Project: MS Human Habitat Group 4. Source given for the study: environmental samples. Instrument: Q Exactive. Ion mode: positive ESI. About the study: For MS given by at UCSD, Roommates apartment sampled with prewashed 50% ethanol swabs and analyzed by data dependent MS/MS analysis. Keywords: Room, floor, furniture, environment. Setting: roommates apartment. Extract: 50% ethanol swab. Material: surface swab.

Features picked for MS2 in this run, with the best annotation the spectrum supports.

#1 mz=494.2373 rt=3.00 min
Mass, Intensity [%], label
297.1483, 100, C19H21O3+
279.1377, 90, 
237.0907, 26, C16H13O2+
298.1516, 25, 
280.1411, 23, 
223.0752, 19, C15H11O2+
99.0809, 16, C6H11O+
211.0753, 15, C14H11O2+
251.1061, 14, C17H15O2+
261.1271, 12, C19H17O+
107.0495, 11, C7H7O+
85.0289, 7, C4H5O2+
238.0951, 7, 
199.0755, 6, C13H11O2+
225.0912, 6, C15H13O2+
213.0912, 6, C14H13O2+
197.0591, 4, C13H9O2+
151.0388, 4, 
133.0647, 4, 
89.0602, 4, 
224.0790, 4, 
184.0731, 3, 
C25H36NO9+; most likely C25H32O9 as [M+NH4]+. No structure assigned.

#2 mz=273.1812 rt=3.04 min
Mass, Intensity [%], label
237.1595, 100, C13H21N2O2+
255.1702, 45, C13H23N2O3+
168.1382, 45, C10H18NO+
223.1439, 37, C12H19N2O2+
238.1629, 19, 
241.1544, 15, C12H21N2O3+
194.1540, 13, C12H20NO+
154.1224, 12, C9H16NO+
273.1825, 10, C13H25N2O4+ precursor
155.1065, 10, C9H15O2+
95.0860, 9, C7H11+
186.1487, 8, C10H20NO2+
109.1015, 8, C8H13+
256.1754, 7, 
149.0961, 7, C10H13O+
135.0821, 6, 
119.0858, 6, C9H11+
172.1332, 6, C9H18NO2+
93.0703, 6, C7H9+
212.1644, 6, C12H22NO2+
107.0858, 6, C8H11+
137.0961, 6, C9H13O+
Formula only (level 4): C13H24N2O4, [M+H]+.

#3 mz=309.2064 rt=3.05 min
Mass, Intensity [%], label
127.0754, 100, C7H11O2+
99.0444, 96, C5H7O2+
125.0962, 92, 
107.0858, 91, C8H11+
123.0805, 81, 
109.0650, 75, C7H9O+
127.1118, 73, C8H15O+
93.0703, 67, C7H9+
121.1013, 66, C9H13+
291.2000, 60, 
135.0804, 60, 
95.0859, 60, C7H11+
119.0857, 58, C9H11+
81.0704, 57, C6H9+
145.1010, 55, C11H13+
149.0961, 51, C10H13O+
133.1011, 51, C10H13+
163.1115, 51, C11H15O+
155.1065, 50, C9H15O2+
85.0653, 48, C5H9O+
109.1015, 48, C8H13+
139.0752, 46, C8H11O2+
Composition C18H29O4+; not identified further.

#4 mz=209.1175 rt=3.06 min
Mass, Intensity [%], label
149.0596, 100, C9H9O2+
191.1065, 48, C12H15O2+
105.0338, 43, C7H5O+
163.1115, 39, C11H15O+
145.1011, 32, C11H13+
109.0650, 29, C7H9O+
111.0443, 29, C6H7O2+
93.0703, 22, C7H9+
83.0496, 20, C5H7O+
99.0444, 19, C5H7O2+
107.0858, 17, C8H11+
133.1011, 16, C10H13+
153.0909, 16, C9H13O2+
111.0807, 15, C7H11O+
105.0701, 15, C8H9+
135.1168, 15, C10H15+
119.0857, 14, C9H11+
151.1116, 14, C10H15O+
153.1272, 14, C10H17O+
121.0649, 13, C8H9O+
95.0495, 13, C6H7O+
121.1012, 13, C9H13+
Composition C12H17O3+; not identified further.

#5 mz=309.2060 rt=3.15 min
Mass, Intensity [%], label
99.0444, 100, C5H7O2+
250.1772, 96, 
125.0962, 84, 
123.0806, 75, 
107.0858, 71, C8H11+
121.1013, 70, C9H13+
109.0651, 69, C7H9O+
309.2067, 69, C18H29O4+ precursor
93.0703, 66, C7H9+
95.0859, 58, C7H11+
81.0704, 55, C6H9+
127.1119, 55, C8H15O+
291.2000, 54, 
119.0856, 54, C9H11+
149.0961, 53, C10H13O+
109.1014, 53, C8H13+
133.1013, 51, C10H13+
99.0808, 49, C6H11O+
145.1011, 46, C11H13+
163.1116, 45, C11H15O+
95.0496, 44, C6H7O+
135.0804, 44, 
Composition C18H29O4+; not identified further.

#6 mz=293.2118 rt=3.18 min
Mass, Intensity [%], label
99.0444, 100, C5H7O2+
125.0962, 87, 
149.0960, 78, C10H13O+
101.0601, 78, C5H9O2+
95.0859, 77, C7H11+
93.0703, 71, C7H9+
107.0859, 70, C8H11+
123.0821, 66, 
127.1117, 66, C8H15O+
135.0803, 64, 
151.1137, 62, 
209.1170, 60, C12H17O3+
133.1011, 58, C10H13+
109.0650, 57, C7H9O+
119.0858, 56, C9H11+
109.1015, 55, C8H13+
111.0806, 55, C7H11O+
147.1167, 55, C11H15+
81.0704, 51, C6H9+
151.0390, 51, C8H7O3+
127.0755, 51, C7H11O2+
275.2048, 50, 
Composition C18H29O3+; not identified further.

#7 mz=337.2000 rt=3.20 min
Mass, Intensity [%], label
337.1977, 100, C19H29O5+ precursor
109.0650, 10, C7H9O+
99.0445, 9, C5H7O2+
107.0858, 8, C8H11+
101.0600, 7, 
123.0805, 7, 
95.0496, 7, C6H7O+
95.0859, 7, C7H11+
133.1013, 7, C10H13+
319.1951, 7, 
93.0703, 6, C7H9+
153.0930, 6, 
135.0822, 6, 
81.0705, 6, C6H9+
149.0962, 6, C10H13O+
125.0961, 6, 
105.0703, 6, C8H9+
111.0808, 5, C7H11O+
137.0960, 5, C9H13O+
85.0654, 5, C5H9O+
145.1029, 5, 
279.1623, 5, 
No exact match. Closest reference: FA 18:3;O2 ([M+H-H2O]+ 293.2111), shifted by +43.9898 (+CO2). Ion formula C19H29O5+. Treat the relationship as a lead only.

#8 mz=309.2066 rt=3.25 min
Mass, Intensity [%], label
107.0495, 100, C7H7O+
99.0444, 94, C5H7O2+
107.0858, 76, C8H11+
125.0962, 71, 
123.0806, 69, 
137.0961, 65, C9H13O+
291.2003, 62, 
109.1015, 60, C8H13+
93.0703, 59, C7H9+
109.0650, 58, C7H9O+
95.0859, 57, C7H11+
81.0712, 57, 
211.0753, 56, 
309.2092, 54, C18H29O4+ precursor
119.0857, 54, C9H11+
127.1134, 54, 
133.1012, 54, C10H13+
121.1013, 53, C9H13+
111.0806, 52, C7H11O+
135.0822, 52, 
95.0495, 50, C6H7O+
149.0597, 48, C9H9O2+
Composition C18H29O4+; not identified further.
